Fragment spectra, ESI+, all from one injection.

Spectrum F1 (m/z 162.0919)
84.0448 2 C4H6NO+ loss of C6H6
85.0291 2
98.0605 2 C5H8NO+ loss of C5H4
106.0740 2
116.0712 3
120.0814 18 C8H10N+ loss of C2H2O
134.0609 3 C8H8NO+ loss of C2H4
134.0972 7 C9H12N+ loss of CO
134.1044 2
162.0923 100 precursor
The ion is C10H12NO+. Estimated probability 1.00. Collision energy 40.

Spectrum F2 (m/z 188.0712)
55.0182 100 C3H3O+ loss of C8H7NO
91.0547 32 C7H7+ loss of C4H3NO2
118.0658 33 C8H8N+ loss of C3H2O2
132.0815 15 C9H10N+ loss of C2O2
134.0971 19
144.0817 21 C10H10N+ loss of CO2
146.0609 49 C9H8NO+ loss of C2H2O
146.0972 29
160.1130 60
188.0723 14 precursor
The ion is C11H10NO2+. Estimated probability 1.00. Collision energy 50.

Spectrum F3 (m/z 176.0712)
55.0546 100 C4H7+ loss of C6H3NO2
70.0656 55
79.0548 65 C6H7+ loss of C4H3NO2
91.0548 97 C7H7+ loss of C3H3NO2
94.0656 58 C6H8N+ loss of C4H2O2
103.0549 73 C8H7+ loss of C2H3NO2
105.0453 63
106.0658 65 C7H8N+ loss of C3H2O2
130.0660 87 C9H8N+ loss of CH2O2
132.0816 86 C9H10N+ loss of CO2
The ion is C10H10NO2+. Estimated probability 1.00. Collision energy 90.

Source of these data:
MS platform: Thermo Orbitrap Exploris 480
This injection: material: feces; extract: 50% methanol, C18 solid phase extraction; clinical group: healthy control; condition: Control; chromatography: Reversed phase; CORTECS UPLC T3 (50 x 2.1mm, 1.6um); sample source: Fecal sample
Project: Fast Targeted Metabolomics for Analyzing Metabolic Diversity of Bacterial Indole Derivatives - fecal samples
